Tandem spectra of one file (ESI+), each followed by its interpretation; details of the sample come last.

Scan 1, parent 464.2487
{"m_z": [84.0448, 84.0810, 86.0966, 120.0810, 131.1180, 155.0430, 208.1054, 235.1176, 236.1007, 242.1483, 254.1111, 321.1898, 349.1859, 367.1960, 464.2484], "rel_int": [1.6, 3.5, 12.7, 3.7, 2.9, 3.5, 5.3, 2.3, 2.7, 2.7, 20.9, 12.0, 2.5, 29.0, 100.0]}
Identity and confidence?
Likely formula C20H35N5O6 ([M+Na]+, ion C20H35N5NaO6+). Estimated probability 0.99. RT = 4.1 min.
Peaks: m/z 464.2484 C20H35N5NaO6+ (precursor) | m/z 367.1960 C15H28N4NaO5+ (C5H7NO lost) | m/z 349.1859 C15H26N4NaO4+ | m/z 321.1898 C14H26N4NaO3+ | m/z 254.1111 C9H17N3NaO4+ | m/z 242.1483 C9H21N3NaO3+ | m/z 236.1007 C9H15N3NaO3+ | m/z 208.1054 C8H15N3NaO2+ | m/z 155.0430 C4H8N2NaO3+ | m/z 131.1180 C6H15N2O+ | m/z 120.0810 C8H10N+ | m/z 86.0966 C5H12N+ | m/z 84.0810 C5H10N+ | m/z 84.0448 C4H6NO+

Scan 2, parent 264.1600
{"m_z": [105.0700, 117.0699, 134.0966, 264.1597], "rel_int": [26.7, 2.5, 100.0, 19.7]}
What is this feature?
Ion formula probably C15H22NO3+. Estimated probability 0.76. RT = 4.0 min.
Peaks: m/z 264.1597 C15H22NO3+ (precursor) | m/z 134.0966 C9H12N+ | m/z 105.0700 C8H9+

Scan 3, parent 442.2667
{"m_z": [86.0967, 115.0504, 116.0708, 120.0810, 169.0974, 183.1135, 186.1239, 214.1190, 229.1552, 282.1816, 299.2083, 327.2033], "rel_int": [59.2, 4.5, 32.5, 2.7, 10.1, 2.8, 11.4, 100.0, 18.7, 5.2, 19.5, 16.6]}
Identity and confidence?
Likely formula C20H35N5O6 ([M+H]+, ion C20H36N5O6+). Estimated probability 1.00. RT = 4.1 min.
Peaks: m/z 327.2033 C15H27N4O4+ | m/z 299.2083 C14H27N4O3+ | m/z 282.1816 C14H24N3O3+ | m/z 229.1552 C11H21N2O3+ | m/z 214.1190 C9H16N3O3+ | m/z 186.1239 C8H16N3O2+ | m/z 169.0974 C8H13N2O2+ | m/z 116.0708 C5H10NO2+ | m/z 115.0504 C4H7N2O2+ | m/z 86.0967 C5H12N+

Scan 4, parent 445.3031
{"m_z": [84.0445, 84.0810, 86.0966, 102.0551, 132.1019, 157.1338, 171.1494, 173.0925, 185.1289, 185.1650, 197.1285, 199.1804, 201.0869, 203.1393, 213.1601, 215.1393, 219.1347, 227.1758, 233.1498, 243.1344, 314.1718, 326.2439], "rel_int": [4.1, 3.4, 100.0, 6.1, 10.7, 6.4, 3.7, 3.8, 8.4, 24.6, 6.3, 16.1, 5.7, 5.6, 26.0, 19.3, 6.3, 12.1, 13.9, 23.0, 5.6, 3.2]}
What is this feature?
Likely formula C21H40N4O6 ([M+H]+, ion C21H41N4O6+). Estimated probability 0.95. RT = 3.9 min.
Peaks: m/z 314.1718 C14H24N3O5+ | m/z 243.1344 C11H19N2O4+ | m/z 233.1498 C10H21N2O4+ | m/z 227.1758 C12H23N2O2+ | m/z 219.1347 C9H19N2O4+ | m/z 215.1393 C10H19N2O3+ | m/z 213.1601 C11H21N2O2+ | m/z 203.1393 C9H19N2O3+ | m/z 201.0869 C8H13N2O4+ | m/z 199.1804 C11H23N2O+ | m/z 197.1285 C10H17N2O2+ | m/z 185.1650 C10H21N2O+ | m/z 185.1289 C9H17N2O2+ | m/z 157.1338 C8H17N2O+ | m/z 132.1019 C6H14NO2+ | m/z 102.0551 C4H8NO2+ | m/z 86.0966 C5H12N+ | m/z 84.0445 C4H6NO+

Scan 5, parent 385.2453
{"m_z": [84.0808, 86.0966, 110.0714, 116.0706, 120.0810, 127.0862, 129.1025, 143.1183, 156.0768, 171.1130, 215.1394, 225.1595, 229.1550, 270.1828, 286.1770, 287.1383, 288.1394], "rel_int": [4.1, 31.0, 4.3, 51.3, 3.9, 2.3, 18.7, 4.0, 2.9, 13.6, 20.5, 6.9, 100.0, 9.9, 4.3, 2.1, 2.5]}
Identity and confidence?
Likely formula C18H32N4O5 ([M+H]+, ion C18H33N4O5+). Estimated probability 0.91. RT = 3.9 min.
Peaks: m/z 286.1770 C13H24N3O4+ (C5H9NO lost) | m/z 229.1550 C11H21N2O3+ | m/z 225.1595 C12H21N2O2+ | m/z 215.1394 C10H19N2O3+ | m/z 171.1130 C8H15N2O2+ | m/z 143.1183 C7H15N2O+ | m/z 129.1025 C6H13N2O+ | m/z 116.0706 C5H10NO2+ | m/z 110.0714 C5H8N3+ | m/z 86.0966 C5H12N+ | m/z 84.0808 C5H10N+

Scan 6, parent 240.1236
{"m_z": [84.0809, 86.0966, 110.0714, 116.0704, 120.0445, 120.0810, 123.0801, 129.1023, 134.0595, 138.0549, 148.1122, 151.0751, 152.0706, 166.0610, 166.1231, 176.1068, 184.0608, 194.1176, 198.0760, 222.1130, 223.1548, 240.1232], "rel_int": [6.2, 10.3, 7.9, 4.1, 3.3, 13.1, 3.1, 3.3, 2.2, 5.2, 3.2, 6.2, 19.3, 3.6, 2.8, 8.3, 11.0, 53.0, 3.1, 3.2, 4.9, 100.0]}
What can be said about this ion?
Likely formula C12H17NO4 ([M+H]+, ion C12H18NO4+). Likely class: Carboxylic acids and derivatives. Estimated probability 0.91. RT = 4.0 min.
Peaks: m/z 240.1232 C12H18NO4+ (precursor) | m/z 222.1130 C12H16NO3+ (H2O lost) | m/z 198.0760 C9H12NO4+ (C3H6 lost) | m/z 194.1176 C11H16NO2+ (CH2O2 lost) | m/z 184.0608 C8H10NO4+ (C4H8 lost) | m/z 176.1068 C11H14NO+ (CH2O2 + H2O lost) | m/z 166.1231 C10H16NO+ (C2H2O3 lost) | m/z 152.0706 C8H10NO2+ (C4H8O2 lost) | m/z 151.0751 C9H11O2+ (C3H7NO2 lost) | m/z 148.1122 C10H14N+ (C2H4O4 lost) | m/z 138.0549 C7H8NO2+ | m/z 134.0595 C8H8NO+ | m/z 123.0801 C8H11O+ | m/z 120.0810 C8H10N+ | m/z 120.0445 C7H6NO+ | m/z 116.0704 C5H10NO2+ | m/z 86.0966 C5H12N+ | m/z 84.0809 C5H10N+

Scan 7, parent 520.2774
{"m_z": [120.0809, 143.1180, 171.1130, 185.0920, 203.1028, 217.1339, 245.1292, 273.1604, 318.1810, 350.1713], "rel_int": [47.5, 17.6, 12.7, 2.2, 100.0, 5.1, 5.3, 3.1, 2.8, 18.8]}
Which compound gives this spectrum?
Likely formula C25H37N5O7 ([M+H]+, ion C25H38N5O7+). Likely class: Polypeptides. Estimated probability 1.00. RT = 4.0 min.
Peaks: m/z 350.1713 C17H24N3O5+ | m/z 245.1292 C14H17N2O2+ | m/z 217.1339 C13H17N2O+ | m/z 203.1028 C8H15N2O4+ | m/z 171.1130 C8H15N2O2+ | m/z 143.1180 C7H15N2O+ | m/z 120.0809 C8H10N+

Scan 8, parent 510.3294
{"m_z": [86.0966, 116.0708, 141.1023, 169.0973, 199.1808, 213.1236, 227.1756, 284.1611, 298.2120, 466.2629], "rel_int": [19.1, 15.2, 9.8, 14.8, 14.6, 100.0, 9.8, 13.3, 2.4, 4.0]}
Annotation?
Likely formula C25H43N5O6 ([M+H]+, ion C25H44N5O6+). Likely class: Polypeptides. Estimated probability 0.98. RT = 4.0 min.
Peaks: m/z 284.1611 C13H22N3O4+ | m/z 227.1756 C12H23N2O2+ | m/z 213.1236 C10H17N2O3+ | m/z 199.1808 C11H23N2O+ | m/z 169.0973 C8H13N2O2+ | m/z 141.1023 C7H13N2O+ | m/z 116.0708 C5H10NO2+ | m/z 86.0966 C5H12N+

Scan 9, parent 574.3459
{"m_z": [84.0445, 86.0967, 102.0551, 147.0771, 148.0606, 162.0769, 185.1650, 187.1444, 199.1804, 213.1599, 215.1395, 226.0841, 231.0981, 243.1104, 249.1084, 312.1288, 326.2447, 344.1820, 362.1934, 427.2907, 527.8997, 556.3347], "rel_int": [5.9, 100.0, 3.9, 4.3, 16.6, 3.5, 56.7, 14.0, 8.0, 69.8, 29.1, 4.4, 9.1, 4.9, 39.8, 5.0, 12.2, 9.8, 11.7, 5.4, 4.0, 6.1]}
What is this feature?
Likely formula C26H47N5O9 ([M+H]+, ion C26H48N5O9+). Estimated probability 1.00. RT = 4.0 min.
Peaks: m/z 556.3347 C26H46N5O8+ (H2O lost) | m/z 362.1934 C15H28N3O7+ | m/z 344.1820 C15H26N3O6+ | m/z 326.2447 C17H32N3O3+ | m/z 312.1288 C11H22NO9+ | m/z 249.1084 C9H17N2O6+ | m/z 231.0981 C9H15N2O5+ | m/z 215.1395 C10H19N2O3+ | m/z 213.1599 C11H21N2O2+ | m/z 199.1804 C11H23N2O+ | m/z 187.1444 C9H19N2O2+ | m/z 185.1650 C10H21N2O+ | m/z 148.0606 C5H10NO4+ | m/z 147.0771 C5H11N2O3+ | m/z 86.0967 C5H12N+ | m/z 84.0445 C4H6NO+

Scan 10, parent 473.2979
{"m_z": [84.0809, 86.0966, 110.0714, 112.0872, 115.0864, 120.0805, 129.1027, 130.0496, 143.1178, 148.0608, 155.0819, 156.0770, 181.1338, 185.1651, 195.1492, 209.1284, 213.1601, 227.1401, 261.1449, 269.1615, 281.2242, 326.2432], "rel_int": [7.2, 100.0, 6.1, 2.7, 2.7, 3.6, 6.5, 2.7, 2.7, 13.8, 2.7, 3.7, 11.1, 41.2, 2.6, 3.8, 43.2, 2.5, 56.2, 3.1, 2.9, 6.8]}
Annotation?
Likely formula C22H40N4O7 ([M+H]+, ion C22H41N4O7+). Estimated probability 0.99. RT = 3.9 min.
Peaks: m/z 326.2432 C17H32N3O3+ | m/z 261.1449 C11H21N2O5+ | m/z 213.1601 C11H21N2O2+ | m/z 185.1651 C10H21N2O+ | m/z 181.1338 C10H17N2O+ | m/z 148.0608 C5H10NO4+ | m/z 129.1027 C6H13N2O+ | m/z 110.0714 C5H8N3+ | m/z 86.0966 C5H12N+ | m/z 84.0809 C5H10N+

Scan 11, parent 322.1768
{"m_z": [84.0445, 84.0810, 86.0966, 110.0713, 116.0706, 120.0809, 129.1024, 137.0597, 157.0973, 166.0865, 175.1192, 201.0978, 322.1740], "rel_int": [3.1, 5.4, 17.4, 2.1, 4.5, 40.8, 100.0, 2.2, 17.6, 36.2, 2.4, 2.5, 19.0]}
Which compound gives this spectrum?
Likely formula C16H23N3O4 ([M+H]+, ion C16H24N3O4+). Estimated probability 0.99. RT = 4.0 min.
Peaks: m/z 322.1740 C16H24N3O4+ (precursor) | m/z 166.0865 C9H12NO2+ | m/z 157.0973 C7H13N2O2+ | m/z 129.1024 C6H13N2O+ | m/z 120.0809 C8H10N+ | m/z 116.0706 C5H10NO2+ | m/z 86.0966 C5H12N+ | m/z 84.0810 C5H10N+

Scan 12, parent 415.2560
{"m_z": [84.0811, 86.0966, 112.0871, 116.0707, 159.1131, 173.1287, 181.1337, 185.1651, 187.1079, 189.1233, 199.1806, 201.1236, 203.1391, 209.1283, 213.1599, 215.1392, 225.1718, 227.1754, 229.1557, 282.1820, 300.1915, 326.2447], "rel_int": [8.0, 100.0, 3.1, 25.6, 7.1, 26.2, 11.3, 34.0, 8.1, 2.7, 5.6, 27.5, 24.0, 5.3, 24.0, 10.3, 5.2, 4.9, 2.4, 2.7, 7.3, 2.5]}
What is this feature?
Likely formula C19H34N4O6 ([M+H]+, ion C19H35N4O6+). Estimated probability 0.96. RT = 4.0 min.
Peaks: m/z 300.1915 C14H26N3O4+ | m/z 227.1754 C12H23N2O2+ | m/z 225.1718 C11H21N4O+ | m/z 215.1392 C10H19N2O3+ | m/z 213.1599 C11H21N2O2+ | m/z 209.1283 C11H17N2O2+ | m/z 203.1391 C9H19N2O3+ | m/z 201.1236 C9H17N2O3+ | m/z 199.1806 C11H23N2O+ | m/z 187.1079 C8H15N2O3+ | m/z 185.1651 C10H21N2O+ | m/z 181.1337 C10H17N2O+ | m/z 173.1287 C8H17N2O2+ | m/z 159.1131 C7H15N2O2+ | m/z 116.0707 C5H10NO2+ | m/z 86.0966 C5H12N+ | m/z 84.0811 C5H10N+

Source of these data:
Source given for the study: Coral
Mass spectrometer: Q Exactive
Data set: Coral Organelles
Accession: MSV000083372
